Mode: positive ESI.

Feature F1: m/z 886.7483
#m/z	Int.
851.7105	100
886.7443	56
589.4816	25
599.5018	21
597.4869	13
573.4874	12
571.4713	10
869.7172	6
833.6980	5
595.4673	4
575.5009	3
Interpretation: Best ion formula, uncertain: C55H100NO7+. It comes off at 8.6 min.
Fragment ions: 571.4713 = C37H63O4+; 573.4874 = C37H65O4+; 589.4816 = C37H65O5+; 597.4869 = C39H65O4+; 599.5018 = C39H67O4+; 833.6980 = C55H93O5+ (loss of 2 H2O + NH3); 851.7105 = C55H95O6+ (loss of H2O + NH3); 869.7172 = C55H97O7+ (loss of NH3); 886.7443 = precursor

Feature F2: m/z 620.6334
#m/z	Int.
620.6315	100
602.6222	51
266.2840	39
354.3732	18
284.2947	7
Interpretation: Composition C41H82NO2+; not identified further. It comes off at 8.6 min.
Fragment ions: 266.2840 = C18H36N+; 284.2947 = C18H38NO+; 354.3732 = C23H48NO+; 602.6222 = C41H80NO+ (loss of H2O); 620.6315 = precursor

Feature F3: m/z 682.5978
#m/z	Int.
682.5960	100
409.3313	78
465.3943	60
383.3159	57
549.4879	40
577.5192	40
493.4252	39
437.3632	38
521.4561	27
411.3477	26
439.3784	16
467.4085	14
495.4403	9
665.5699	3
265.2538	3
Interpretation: Level 3: TG 38:1 | C41H76O6 | [M+NH4]+. It comes off at 8.6 min.
Fragment ions: 383.3159 = C23H43O4+; 409.3313 = C25H45O4+; 411.3477 = C25H47O4+; 437.3632 = C27H49O4+; 439.3784 = C27H51O4+; 465.3943 = C29H53O4+; 467.4085 = C29H55O4+; 493.4252 = C31H57O4+ (loss of C10H23NO2); 495.4403 = C31H59O4+ (loss of C10H21NO2); 521.4561 = C33H61O4+ (loss of C8H19NO2); 549.4879 = C35H65O4+ (loss of C6H15NO2); 577.5192 = C37H69O4+ (loss of C4H11NO2); 682.5960 = precursor

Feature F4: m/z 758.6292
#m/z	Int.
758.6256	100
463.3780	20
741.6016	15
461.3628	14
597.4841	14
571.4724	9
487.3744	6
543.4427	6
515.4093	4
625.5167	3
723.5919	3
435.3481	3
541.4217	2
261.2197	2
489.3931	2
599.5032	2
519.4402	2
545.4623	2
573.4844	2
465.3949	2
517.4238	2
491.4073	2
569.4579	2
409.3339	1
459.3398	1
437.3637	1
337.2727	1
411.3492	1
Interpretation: Level 3: TG 44:5 | C47H80O6 | [M+NH4]+. Sum composition; the individual chains are not resolved. It comes off at 8.7 min.
Fragment ions: 261.2197 = C18H29O+; 337.2727 = C21H37O3+; 409.3339 = C25H45O4+; 411.3492 = C25H47O4+; 435.3481 = C27H47O4+; 437.3637 = C27H49O4+; 461.3628 = C29H49O4+; 463.3780 = C29H51O4+; 465.3949 = C29H53O4+; 489.3931 = C31H53O4+; 491.4073 = C31H55O4+; 515.4093 = C33H55O4+; 517.4238 = C33H57O4+; 519.4402 = C33H59O4+; 541.4217 = C35H57O4+; 543.4427 = C35H59O4+; 569.4579 = C37H61O4+ (loss of C10H23NO2); 571.4724 = C37H63O4+ (loss of C10H21NO2); 573.4844 = C37H65O4+ (loss of C10H19NO2); 597.4841 = C39H65O4+ (loss of C8H19NO2); 599.5032 = C39H67O4+ (loss of C8H17NO2); 625.5167 = C41H69O4+ (loss of C6H15NO2); 723.5919 = C47H79O5+ (loss of H2O + NH3); 741.6016 = C47H81O6+ (loss of NH3); 758.6256 = precursor

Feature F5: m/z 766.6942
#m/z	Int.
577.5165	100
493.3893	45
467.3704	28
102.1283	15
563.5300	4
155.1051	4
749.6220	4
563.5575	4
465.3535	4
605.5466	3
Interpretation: Likely formula C47H88O6 ([M+NH4]+, ion C47H92NO6+). Class: Glycerolipids. It comes off at 8.7 min.
Fragment ions: 467.3704 = C28H51O5+; 577.5165 = C37H69O4+ (loss of C10H23NO2)

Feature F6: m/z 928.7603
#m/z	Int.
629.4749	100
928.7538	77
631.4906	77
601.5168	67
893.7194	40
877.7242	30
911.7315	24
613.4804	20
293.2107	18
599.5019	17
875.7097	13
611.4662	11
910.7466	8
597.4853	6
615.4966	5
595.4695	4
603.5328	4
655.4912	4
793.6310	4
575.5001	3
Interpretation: Composition C55H103NNaO8+; not identified further. This ion alone may not settle the call. It comes off at 8.7 min.
Fragment ions: 595.4695 = C37H64NaO4+; 597.4853 = C37H66NaO4+; 611.4662 = C37H64NaO5+; 613.4804 = C37H66NaO5+; 629.4749 = C37H66NaO6+; 910.7466 = C55H101NNaO7+ (loss of H2O); 911.7315 = C55H100NaO8+ (loss of NH3); 928.7538 = precursor

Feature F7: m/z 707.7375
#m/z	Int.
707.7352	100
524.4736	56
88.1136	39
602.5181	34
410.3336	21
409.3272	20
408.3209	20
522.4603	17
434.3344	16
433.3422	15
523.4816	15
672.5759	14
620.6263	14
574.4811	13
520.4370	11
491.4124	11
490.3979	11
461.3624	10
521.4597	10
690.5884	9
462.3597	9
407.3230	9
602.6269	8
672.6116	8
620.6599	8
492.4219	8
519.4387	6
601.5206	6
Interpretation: No confident match or formula. It comes off at 8.7 min.

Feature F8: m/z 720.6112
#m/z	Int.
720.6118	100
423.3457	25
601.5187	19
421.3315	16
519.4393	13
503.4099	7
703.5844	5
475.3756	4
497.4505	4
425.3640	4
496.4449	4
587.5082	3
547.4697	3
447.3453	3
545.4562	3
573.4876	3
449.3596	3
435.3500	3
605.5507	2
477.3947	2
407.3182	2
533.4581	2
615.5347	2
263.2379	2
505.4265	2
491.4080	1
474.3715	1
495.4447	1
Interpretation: triacylglycerol; TG 41:3; C44H78O6; [M+NH4]+. It comes off at 8.7 min.
Fragment ions: 263.2379 = C18H31O+; 407.3182 = C25H43O4+; 421.3315 = C26H45O4+; 423.3457 = C26H47O4+; 425.3640 = C26H49O4+; 435.3500 = C27H47O4+; 447.3453 = C28H47O4+; 449.3596 = C28H49O4+; 475.3756 = C30H51O4+; 477.3947 = C30H53O4+; 491.4080 = C31H55O4+; 495.4447 = C31H59O4+; 503.4099 = C32H55O4+; 505.4265 = C32H57O4+; 519.4393 = C33H59O4+; 533.4581 = C34H61O4+ (loss of C10H21NO2); 545.4562 = C35H61O4+ (loss of C9H21NO2); 547.4697 = C35H63O4+ (loss of C9H19NO2); 573.4876 = C37H65O4+ (loss of C7H17NO2); 601.5187 = C39H69O4+ (loss of C5H13NO2); 605.5507 = C39H73O4+ (loss of C5H9NO2); 615.5347 = C40H71O4+ (loss of C4H11NO2); 703.5844 = C44H79O6+ (loss of NH3); 720.6118 = precursor

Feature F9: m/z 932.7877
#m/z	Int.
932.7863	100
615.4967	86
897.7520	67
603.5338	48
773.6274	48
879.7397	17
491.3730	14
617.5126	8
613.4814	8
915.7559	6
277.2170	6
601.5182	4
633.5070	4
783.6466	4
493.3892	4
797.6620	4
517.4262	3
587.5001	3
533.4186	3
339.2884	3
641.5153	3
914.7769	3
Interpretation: Best ion formula, uncertain: C57H106NO8+. It comes off at 8.7 min.
Fragment ions: 277.2170 = C18H29O2+; 491.3730 = C30H51O5+; 493.3892 = C30H53O5+; 601.5182 = C39H69O4+; 603.5338 = C39H71O4+; 615.4967 = C39H67O5+; 617.5126 = C39H69O5+; 633.5070 = C39H69O6+; 773.6274 = C48H85O7+ (loss of C9H21NO); 879.7397 = C57H99O6+ (loss of 2 H2O + NH3); 897.7520 = C57H101O7+ (loss of H2O + NH3); 932.7863 = precursor

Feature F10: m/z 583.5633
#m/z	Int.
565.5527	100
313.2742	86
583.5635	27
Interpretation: Composition C37H75O4+; not identified further. Class: Glycerolipids. It comes off at 8.7 min.
Fragment ions: 313.2742 = C19H37O3+; 565.5527 = C37H73O3+ (loss of H2O); 583.5635 = precursor

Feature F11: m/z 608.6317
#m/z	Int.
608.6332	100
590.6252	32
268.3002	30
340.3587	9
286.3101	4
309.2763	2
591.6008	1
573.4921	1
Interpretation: Likely formula C40H81NO2 ([M+H]+, ion C40H82NO2+). It comes off at 8.7 min.
Fragment ions: 268.3002 = C18H38N+; 286.3101 = C18H40NO+; 340.3587 = C22H46NO+; 590.6252 = C40H80NO+ (loss of H2O); 608.6332 = precursor
Possible structures for C40H81NO2 [M+H]+ (probability): N-[(2S,3R)-3-hydroxyoctadecan-2-yl]docosanamide, CCCCCCCCCCCCCCCCCCCCCC(=O)NC(C)C(O)CCCCCCCCCCCCCCC (30%); CCCCCCCCCCCCCCCCCCCCCC(=O)NC(CO)CCCCCCCCCCCCCCCC (in silico) (5%); none of these (65%)

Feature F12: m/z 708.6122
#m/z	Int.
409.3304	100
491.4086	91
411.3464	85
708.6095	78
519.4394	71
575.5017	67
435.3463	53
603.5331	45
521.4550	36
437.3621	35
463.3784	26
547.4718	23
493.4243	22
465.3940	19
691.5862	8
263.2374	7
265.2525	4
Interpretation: Level 3: TG 40:2 | C43H78O6 | [M+NH4]+. Only the total of carbons and double bonds is known. It comes off at 8.7 min.
Fragment ions: 263.2374 = C18H31O+; 409.3304 = C25H45O4+; 411.3464 = C25H47O4+; 435.3463 = C27H47O4+; 437.3621 = C27H49O4+; 463.3784 = C29H51O4+; 465.3940 = C29H53O4+; 491.4086 = C31H55O4+; 493.4243 = C31H57O4+; 519.4394 = C33H59O4+ (loss of C10H23NO2); 521.4550 = C33H61O4+ (loss of C10H21NO2); 547.4718 = C35H63O4+ (loss of C8H19NO2); 575.5017 = C37H67O4+ (loss of C6H15NO2); 603.5331 = C39H71O4+ (loss of C4H11NO2); 691.5862 = C43H79O6+ (loss of NH3); 708.6095 = precursor

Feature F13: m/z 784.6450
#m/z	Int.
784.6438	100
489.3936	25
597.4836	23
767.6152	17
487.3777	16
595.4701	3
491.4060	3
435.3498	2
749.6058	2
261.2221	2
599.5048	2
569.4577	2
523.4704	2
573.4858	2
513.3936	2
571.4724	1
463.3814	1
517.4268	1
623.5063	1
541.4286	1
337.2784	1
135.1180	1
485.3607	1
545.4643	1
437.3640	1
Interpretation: [M+NH4]+ of TG 46:6, C49H82O6 (rule-based lipid annotation). Only the total of carbons and double bonds is known. It comes off at 8.7 min.
Fragment ions: 261.2221 = C18H29O+; 435.3498 = C27H47O4+; 463.3814 = C29H51O4+; 487.3777 = C31H51O4+; 489.3936 = C31H53O4+; 513.3936 = C33H53O4+; 517.4268 = C33H57O4+; 523.4704 = C33H63O4+; 541.4286 = C35H57O4+; 569.4577 = C37H61O4+; 571.4724 = C37H63O4+; 573.4858 = C37H65O4+; 595.4701 = C39H63O4+ (loss of C10H23NO2); 597.4836 = C39H65O4+ (loss of C10H21NO2); 599.5048 = C39H67O4+ (loss of C10H19NO2); 623.5063 = C41H67O4+ (loss of C8H19NO2); 749.6058 = C49H81O5+ (loss of H2O + NH3); 767.6152 = C49H83O6+ (loss of NH3); 784.6438 = precursor

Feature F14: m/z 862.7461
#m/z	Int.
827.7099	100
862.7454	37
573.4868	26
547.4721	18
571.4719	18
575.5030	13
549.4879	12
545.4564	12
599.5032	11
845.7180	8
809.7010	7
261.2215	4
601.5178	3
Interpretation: Likely formula C53H96O7 ([M+NH4]+, ion C53H100NO7+). It comes off at 8.7 min.
Fragment ions: 545.4564 = C35H61O4+; 547.4721 = C35H63O4+; 549.4879 = C35H65O4+; 573.4868 = C37H65O4+; 575.5030 = C37H67O4+; 809.7010 = C53H93O5+ (loss of 2 H2O + NH3); 827.7099 = C53H95O6+ (loss of H2O + NH3); 845.7180 = C53H97O7+ (loss of NH3); 862.7454 = precursor

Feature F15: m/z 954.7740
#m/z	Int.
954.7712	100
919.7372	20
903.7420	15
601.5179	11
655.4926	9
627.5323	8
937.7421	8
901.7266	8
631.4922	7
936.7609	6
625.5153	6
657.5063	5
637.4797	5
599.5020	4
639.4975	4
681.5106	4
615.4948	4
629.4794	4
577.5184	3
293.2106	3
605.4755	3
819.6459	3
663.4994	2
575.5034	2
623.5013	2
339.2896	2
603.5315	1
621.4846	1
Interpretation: Composition C57H105NNaO8+; not identified further. This ion alone may not settle the call. It comes off at 8.8 min.
Fragment ions: 621.4846 = C39H66NaO4+; 623.5013 = C39H68NaO4+; 637.4797 = C39H66NaO5+; 639.4975 = C39H68NaO5+; 655.4926 = C39H68NaO6+; 681.5106 = C41H70NaO6+; 936.7609 = C57H103NNaO7+ (loss of H2O); 937.7421 = C57H102NaO8+ (loss of NH3); 954.7712 = precursor

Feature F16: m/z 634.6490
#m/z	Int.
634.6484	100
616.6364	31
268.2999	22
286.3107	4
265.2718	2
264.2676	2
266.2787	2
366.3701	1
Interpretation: Composition C42H84NO2+; not identified further. It comes off at 8.8 min.
Fragment ions: 264.2676 = C18H34N+; 268.2999 = C18H38N+; 286.3107 = C18H40NO+; 616.6364 = C42H82NO+ (loss of H2O); 634.6484 = precursor

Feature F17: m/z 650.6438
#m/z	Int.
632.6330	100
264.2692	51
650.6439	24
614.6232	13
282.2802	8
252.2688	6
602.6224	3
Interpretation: Cer 18:1;O2/24:0, C42H83NO3, [M+H]+; ceramide by its class-specific fragments. Double-bond positions are not determined. It comes off at 8.8 min.
Fragment ions: 252.2688 = C17H34N+; 264.2692 = C18H34N+; 282.2802 = C18H36NO+; 614.6232 = C42H80NO+ (loss of 2 H2O); 632.6330 = C42H82NO2+ (loss of H2O); 650.6439 = precursor

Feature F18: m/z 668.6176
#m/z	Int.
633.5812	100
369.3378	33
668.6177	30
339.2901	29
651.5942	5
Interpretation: [M+NH4]+ of DG 18:1_20:0, C41H78O5 (rule-based lipid annotation). Chain lengths come from the fragments; sn-positions and double-bond positions are open. It comes off at 8.8 min.
Fragment ions: 339.2901 = C21H39O3+; 369.3378 = C23H45O3+; 633.5812 = C41H77O4+ (loss of H2O + NH3); 651.5942 = C41H79O5+ (loss of NH3); 668.6177 = precursor

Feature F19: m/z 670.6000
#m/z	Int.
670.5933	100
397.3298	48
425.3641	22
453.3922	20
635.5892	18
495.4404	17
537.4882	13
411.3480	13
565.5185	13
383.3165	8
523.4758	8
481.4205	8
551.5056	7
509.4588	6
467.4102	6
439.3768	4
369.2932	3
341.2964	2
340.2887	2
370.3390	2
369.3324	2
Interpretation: Composition C40H80NO6+; not identified further. It comes off at 8.8 min.
Fragment ions: 383.3165 = C23H43O4+; 397.3298 = C24H45O4+; 411.3480 = C25H47O4+; 425.3641 = C26H49O4+; 439.3768 = C27H51O4+; 453.3922 = C28H53O4+; 467.4102 = C29H55O4+; 495.4404 = C31H59O4+ (loss of C9H21NO2); 509.4588 = C32H61O4+ (loss of C8H19NO2); 523.4758 = C33H63O4+ (loss of C7H17NO2); 537.4882 = C34H65O4+ (loss of C6H15NO2); 551.5056 = C35H67O4+ (loss of C5H13NO2); 565.5185 = C36H69O4+ (loss of C4H11NO2); 670.5933 = precursor

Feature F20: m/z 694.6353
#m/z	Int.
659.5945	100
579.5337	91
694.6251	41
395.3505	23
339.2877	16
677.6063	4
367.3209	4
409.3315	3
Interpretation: DG 18:1_22:1, C43H80O5, [M+NH4]+; diacylglycerol by its class-specific fragments. It comes off at 8.8 min.
Fragment ions: 339.2877 = C21H39O3+; 395.3505 = C25H47O3+; 579.5337 = C37H71O4+ (loss of C6H13NO); 659.5945 = C43H79O4+ (loss of H2O + NH3); 677.6063 = C43H81O5+ (loss of NH3)

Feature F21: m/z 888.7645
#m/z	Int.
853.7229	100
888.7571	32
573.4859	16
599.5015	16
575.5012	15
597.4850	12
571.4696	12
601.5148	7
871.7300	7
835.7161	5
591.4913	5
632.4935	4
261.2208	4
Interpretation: Likely formula C55H98O7 ([M+NH4]+, ion C55H102NO7+). Class: Glycerolipids. It comes off at 8.8 min.
Fragment ions: 571.4696 = C37H63O4+; 573.4859 = C37H65O4+; 575.5012 = C37H67O4+; 599.5015 = C39H67O4+; 632.4935 = C38H66NO6+; 835.7161 = C55H95O5+ (loss of 2 H2O + NH3); 853.7229 = C55H97O6+ (loss of H2O + NH3); 888.7571 = precursor

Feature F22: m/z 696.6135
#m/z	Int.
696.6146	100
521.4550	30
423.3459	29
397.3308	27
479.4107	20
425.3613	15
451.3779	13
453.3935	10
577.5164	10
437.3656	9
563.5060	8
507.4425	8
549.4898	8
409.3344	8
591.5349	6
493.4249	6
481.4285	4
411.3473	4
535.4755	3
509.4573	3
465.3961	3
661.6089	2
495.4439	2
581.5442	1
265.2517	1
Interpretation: [M+NH4]+ of TG 39:1, C42H78O6 (rule-based lipid annotation). Only the total of carbons and double bonds is known. It comes off at 8.9 min.
Fragment ions: 397.3308 = C24H45O4+; 409.3344 = C25H45O4+; 411.3473 = C25H47O4+; 423.3459 = C26H47O4+; 425.3613 = C26H49O4+; 437.3656 = C27H49O4+; 451.3779 = C28H51O4+; 453.3935 = C28H53O4+; 465.3961 = C29H53O4+; 479.4107 = C30H55O4+; 481.4285 = C30H57O4+; 493.4249 = C31H57O4+; 495.4439 = C31H59O4+; 507.4425 = C32H59O4+ (loss of C10H23NO2); 509.4573 = C32H61O4+ (loss of C10H21NO2); 521.4550 = C33H61O4+ (loss of C9H21NO2); 535.4755 = C34H63O4+ (loss of C8H19NO2); 549.4898 = C35H65O4+ (loss of C7H17NO2); 563.5060 = C36H67O4+ (loss of C6H15NO2); 577.5164 = C37H69O4+ (loss of C5H13NO2); 591.5349 = C38H71O4+ (loss of C4H11NO2); 696.6146 = precursor

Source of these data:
Species: Homo sapiens
Material: white adipose tissue
Dose: 1 uM
Time: 7 days
Method: positive ion mode
Project: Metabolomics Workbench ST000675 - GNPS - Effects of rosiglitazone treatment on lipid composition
